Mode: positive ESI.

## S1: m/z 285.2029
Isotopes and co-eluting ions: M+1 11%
strong (>30%): 70.065 [C4H8N+] 129.102 [C6H13N2O+] 285.202 [C12H25N6O2+ (precursor)]
medium (5-30%): 60.055 72.080 [C4H10N+] 112.086 [C5H10N3+] 115.086 [C5H11N2O+] 140.081 [C6H10N3O+] 154.097 [C7H12N3O+] 157.108 [C6H13N4O+] 169.108 [C7H13N4O+] 171.123 [C7H15N4O+] 197.102 [C8H13N4O2+] 226.154 [C11H20N3O2+] 268.176 [C12H22N5O2+]
weak (<5%): 71.049 88.075 98.060 127.086 [C6H11N2O+] 152.081 155.081 180.076 185.103 209.128 251.149 254.161
ID: Ion C12H25N6O2+, likely [M+H]+ of C12H24N6O2; structure open. Estimated probability 0.99. Elutes at 10.7 min. CE 35.
Chance of each structure for C12H24N6O2 [M+H]+: 0.22 NC(N)=NCCCC(N)C(=O)NCC(=O)N1CCCC1 (in silico); 0.78 not listed

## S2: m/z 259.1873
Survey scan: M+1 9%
strong (>30%): 72.080 [C4H10N+] 114.102 [C5H12N3+] 259.187 [C10H23N6O2+ (precursor)]
medium (5-30%): 70.065 [C4H8N+] 101.071 [C4H9N2O+] 128.118 [C6H14N3+] 129.102 [C6H13N2O+] 146.129 [C6H16N3O+] 154.097 [C7H12N3O+] 171.123 [C7H15N4O+] 185.139 [C8H17N4O+] 211.118 242.161 [C10H20N5O2+]
weak (<5%): 71.975 100.050 [C3H6N3O+] 103.110 129.065 [C5H9N2O2+] 224.150 [C10H18N5O+] 225.134
ID: Ion C10H23N6O2+, likely [M+H]+ of C10H22N6O2; structure open. Estimated probability 0.98. Elutes at 11.2 min. CE 35.
Chance of each structure for C10H22N6O2 [M+H]+: 0.19 CC(N)C(=O)NCC(=O)NCCCCN=C(N)N (in silico); 0.81 not listed

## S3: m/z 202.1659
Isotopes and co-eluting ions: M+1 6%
strong (>30%): 72.080 [C4H10N+] 114.102 [C5H12N3+] 202.166 [C8H20N5O+ (precursor)]
medium (5-30%): 61.977 97.076 [C5H9N2+] 102.091 [C5H12NO+] 114.066 [C4H8N3O+] 116.042 142.133 [C7H16N3+] 143.117 [C7H15N2O+] 168.112 185.139 [C8H17N4O+]
ID: Ion C8H20N5O+, likely [M+H]+ of C8H19N5O; structure open. Class: Carboxylic acids and derivatives. Estimated probability 0.96. Elutes at 10.9 min. CE 35.
Chance of each structure for C8H19N5O [M+H]+: 0.06 N=C(N)NCCCCNC(=O)CCN (in silico); 0.04 2-amino-N-[4-(diaminomethylideneamino)butyl]propanamide, CC(N)C(=O)NCCCCN=C(N)N (in silico); 0.04 CNCC(=O)NCCCCNC(=N)N (in silico); 0.86 not listed

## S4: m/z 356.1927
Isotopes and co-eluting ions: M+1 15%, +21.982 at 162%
strong (>30%): 70.065 [C4H8N+] 131.081 [C5H11N2O2+] 228.134 [C10H18N3O3+]
medium (5-30%): 82.915 86.060 [C4H8NO+] 87.936 89.866 110.977 115.086 [C5H11N2O+] 127.086 [C6H11N2O+] 155.081 [C7H11N2O2+] 285.155 [C12H21N4O4+] 356.193 [C15H26N5O5+ (precursor)]
ID: Ion C15H26N5O5+, likely [M+H]+ of C15H25N5O5; structure open. Estimated probability 0.97. Elutes at 10.5 min. CE 35.

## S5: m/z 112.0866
strong (>30%): 95.060 [C5H7N2+]
medium (5-30%): 68.049 [C4H6N+] 83.060 [C4H7N2+] 112.086 [C5H10N3+ (precursor)]
weak (<5%): 53.929 64.052 70.065 71.983 106.067
ID: Ion formula C5H10N3+; adduct and structure open. Class: Organonitrogen compounds. Estimated probability 1.00. Elutes at 10.8 min. CE 35.

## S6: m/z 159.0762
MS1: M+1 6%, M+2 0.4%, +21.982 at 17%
strong (>30%): 72.044 [C3H6NO+] 83.060 [C4H7N2+] 84.044 [C4H6NO+] 113.070 [C5H9N2O+] 159.076 [C6H11N2O3+ (precursor)]
medium (5-30%): 60.044 [C2H6NO+] 95.060 [C5H7N2+] 96.044 [C5H6NO+] 117.065 [C4H9N2O2+]
weak (<5%): 56.049 [C3H6N+] 82.028 99.055 [C4H7N2O+] 100.039 [C4H6NO2+]
ID: Level 2: 5-hydroxyectoine | C6H10N2O3 | [M+H]+ | CC1=NC(C(=O)O)C(O)CN1 Isomers are not excluded. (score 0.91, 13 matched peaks). Elutes at 10.2 min. CE 35.

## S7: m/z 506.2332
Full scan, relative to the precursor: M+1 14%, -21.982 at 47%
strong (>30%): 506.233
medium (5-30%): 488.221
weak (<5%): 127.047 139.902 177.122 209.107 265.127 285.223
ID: Unassigned. Elutes at 10.3 min. CE 35.

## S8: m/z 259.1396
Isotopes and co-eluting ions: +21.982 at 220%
strong (>30%): 86.060 [C4H8NO+] 188.102 [C7H14N3O3+]
medium (5-30%): 68.049 [C4H6N+] 86.945 118.890 132.085 139.002 143.081 [C6H11N2O2+] 157.097 [C7H13N2O2+] 158.005 171.076 [C7H11N2O3+] 185.092 [C8H13N2O3+]
ID: Ion C10H19N4O4+, likely [M+H]+ of C10H18N4O4; structure open. Estimated probability 0.98. Elutes at 10.5 min. CE 35.
Chance of each structure for C10H18N4O4 [M+H]+: 0.23 CC(N)C(=O)N1CC(O)CC1C(=O)NCC(N)=O (in silico); 0.77 not listed

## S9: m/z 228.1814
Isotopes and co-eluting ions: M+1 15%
strong (>30%): 70.065 [C4H8N+] 228.181 [C10H22N5O+ (precursor)]
medium (5-30%): 72.080 [C4H10N+] 114.102 [C5H12N3+] 140.081 [C6H10N3O+] 211.155 [C10H19N4O+]
weak (<5%): 57.070 [C4H9+] 83.935 93.092 180.001 193.048
ID: Ion C10H22N5O+, likely [M+H]+ of C10H21N5O; structure open. Estimated probability 0.98. Elutes at 10.3 min. CE 35.
Chance of each structure for C10H21N5O [M+H]+: 0.16 N=C(N)NCCCCNC(=O)C1CCCN1 (in silico); 0.84 not listed

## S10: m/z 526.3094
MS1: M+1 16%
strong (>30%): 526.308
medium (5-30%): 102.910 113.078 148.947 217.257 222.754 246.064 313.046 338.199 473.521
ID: Unassigned. Elutes at 11.3 min. CE 35.

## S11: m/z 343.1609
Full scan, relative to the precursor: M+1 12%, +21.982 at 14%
strong (>30%): 70.065 [C4H8N+] 127.086 [C6H11N2O+] 155.081 [C7H11N2O2+]
medium (5-30%): 60.915 79.988 80.072 86.060 [C4H8NO+] 97.089 116.990 146.894 158.003 189.086 [C7H13N2O4+] 192.802 207.884 248.016 285.207 336.241
weak (<5%): 60.916 65.078 143.849
ID: Ion C14H23N4O6+, likely [M+H]+ of C14H22N4O6; structure open. Class: Carboxylic acids and derivatives. Estimated probability 0.97. Elutes at 11.0 min. CE 35.
Chance of each structure for C14H22N4O6 [M+H]+: 0.20 NCC(=O)N1CCCC1C(=O)N1CC(O)CC1C(=O)NCC(=O)O (in silico); 0.80 not listed

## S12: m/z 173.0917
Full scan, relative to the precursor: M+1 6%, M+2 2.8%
strong (>30%): 70.065 [C4H8N+] 116.070 [C5H10NO2+]
medium (5-30%): 173.092 [C7H13N2O3+ (precursor)]
weak (<5%): 127.086
ID: Ion formula C7H13N2O3+; adduct and structure open. Possibly formed in the source. Estimated probability 1.00. Elutes at 10.3 min. CE 35.

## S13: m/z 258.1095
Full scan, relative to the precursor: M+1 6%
strong (>30%): 104.107 [C5H14NO+]
medium (5-30%): 60.081 [C3H10N+] 86.096 [C5H12N+] 124.999 [C2H6O4P+] 184.073 [C5H15NO4P+] 258.110 [C8H21NO6P+ (precursor)]
weak (<5%): 98.984 [H4O4P+] 165.976
ID: C8H20NO6P, seen as [M+H]+. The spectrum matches Glycero-3-phosphocholine, C[N+](C)(C)CCOP(=O)([O-])OCC(O)CO (MSI level 2). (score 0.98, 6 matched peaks). Elutes at 10.7 min. CE 35.

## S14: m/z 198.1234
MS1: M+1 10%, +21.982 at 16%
strong (>30%): 95.060 [C5H7N2+]
medium (5-30%): 60.080 [C3H10N+] 68.049 [C4H6N+] 154.133 [C8H16N3+]
weak (<5%): 198.123 [C9H16N3O2+ (precursor)]
ID: Ion formula C9H16N3O2+; adduct and structure open. Estimated probability 1.00. Elutes at 10.8 min. CE 35.

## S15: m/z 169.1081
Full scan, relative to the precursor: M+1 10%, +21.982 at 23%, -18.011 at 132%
strong (>30%): 95.060 [C5H7N2+] 112.087 [C5H10N3+] 122.071 [C6H8N3+] 169.108 [C7H13N4O+ (precursor)]
medium (5-30%): 56.087 61.040 61.073 117.857
ID: Ion formula C7H13N4O+; adduct and structure open. Possibly formed in the source. Estimated probability 1.00. Elutes at 11.4 min. CE 35.

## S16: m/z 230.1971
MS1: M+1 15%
strong (>30%): 72.080 [C4H10N+] 114.102 [C5H12N3+] 230.197 [C10H24N5O+ (precursor)]
medium (5-30%): 55.054 [C4H7+] 105.129 142.097 [C6H12N3O+] 147.132
ID: Ion C10H24N5O+, likely [M+H]+ of C10H23N5O; structure open. Class: Carboxylic acids and derivatives. Estimated probability 0.98. Elutes at 10.1 min. CE 35.
Chance of each structure for C10H23N5O [M+H]+: 0.15 CC(C)C(N)C(=O)NCCCCNC(=N)N (in silico); 0.04 CC(C)C(NC(=O)C(N)CCCN)C(=N)N; 0.03 N=C(NCCCCN)NCCCCNC=O (in silico); 0.78 not listed

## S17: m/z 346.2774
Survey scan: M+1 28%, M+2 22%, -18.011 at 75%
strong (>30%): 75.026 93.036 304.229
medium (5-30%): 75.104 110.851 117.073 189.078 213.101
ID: Not annotated. Elutes at 12.9 min. CE 35.

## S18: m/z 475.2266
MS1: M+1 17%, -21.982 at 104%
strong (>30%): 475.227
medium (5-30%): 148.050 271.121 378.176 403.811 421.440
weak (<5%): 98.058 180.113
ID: Unassigned. Elutes at 10.1 min. CE 35.

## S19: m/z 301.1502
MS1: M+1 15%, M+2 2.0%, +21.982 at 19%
strong (>30%): 70.065 [C4H8N+] 127.086 [C6H11N2O+] 155.081 [C7H11N2O2+]
medium (5-30%): 141.102 [C7H13N2O+] 226.118 [C10H16N3O3+] 244.128 [C10H18N3O4+]
weak (<5%): 86.096 114.102 128.070 143.117 147.076 [C5H11N2O3+] 169.096 [C8H13N2O2+] 301.150 [C12H21N4O5+ (precursor)]
ID: Ion C12H21N4O5+, likely [M+H]+ of C12H20N4O5; structure open. Estimated probability 0.99. Elutes at 10.1 min. CE 35.
Chance of each structure for C12H20N4O5 [M+H]+: 0.14 CC(NC(=O)C1CCCN1C(=O)CN)C(=O)NCC(=O)O (in silico); 0.86 not listed

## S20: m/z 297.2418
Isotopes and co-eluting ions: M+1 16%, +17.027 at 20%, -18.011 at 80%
strong (>30%): 59.085 [C4H11+] 67.054 [C5H7+] 83.085 [C6H11+] 95.085 [C7H11+] 153.128 [C10H17O+] 183.138 234.045
ID: Ion formula C18H33O3+; adduct and structure open. Estimated probability 0.96. Elutes at 13.1 min. CE 35.
Chance of each structure for C18H32O3 [M+H]+: 0.09 CC1CCCC(C)(COC2CC3(C(C)C)CCC2(C)O3)O1; 0.91 not listed

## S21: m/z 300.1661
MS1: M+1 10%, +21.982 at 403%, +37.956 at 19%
strong (>30%): 70.065 [C4H8N+] 84.044 [C4H6NO+] 101.071 [C4H9N2O+] 115.086 [C5H11N2O+] 127.086 [C6H11N2O+]
medium (5-30%): 83.060 [C4H7N2+] 89.059 [C4H9O2+] 120.002 133.086 [C6H13O3+] 140.082 [C6H10N3O+] 155.081 [C7H11N2O2+] 164.029 168.076 [C7H10N3O2+] 221.055 226.041 233.286 264.143 283.175
ID: Ion C12H22N5O4+, likely [M+H]+ of C12H21N5O4; structure open. Estimated probability 0.98. Elutes at 10.3 min. CE 35.
Chance of each structure for C12H21N5O4 [M+H]+: 0.14 NC(=O)CCC(N)C(=O)NCC(=O)N1CCCC1C(N)=O (in silico); 0.03 NCC(=O)NC(CCC(N)=O)C(=O)N1CCCC1C(N)=O (in silico); 0.83 not listed

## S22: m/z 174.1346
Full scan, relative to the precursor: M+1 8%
strong (>30%): 70.065 [C4H8N+]
medium (5-30%): 60.055 97.076 [C5H9N2+] 98.060 112.087 [C5H10N3+] 114.102 [C5H12N3+] 115.086 [C5H11N2O+] 157.108 [C6H13N4O+] 174.134 [C6H16N5O+ (precursor)]
ID: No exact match. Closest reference: Arginine, N=C(N)NCCCC(N)C(=O)O ([M+H]+ 175.1190), shifted by -0.9840 (+HN -O). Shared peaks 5, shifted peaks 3. Formula C6H15N5O, [M+H]+. Reads as O replaced by NH (such as acid to amide). The formula is firmer than the structure. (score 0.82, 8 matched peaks). Elutes at 11.9 min. CE 35.

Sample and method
Organism or sample type: Homo sapiens
MS platform: Obitrap ID-X Tribrid
Method: HILIC, positive ESI, metabolomics
Decomposition stage: Skeletonised
Material: tibial bone
Time: 790 days post-mortem
Clinical group: deceased body donor
Study: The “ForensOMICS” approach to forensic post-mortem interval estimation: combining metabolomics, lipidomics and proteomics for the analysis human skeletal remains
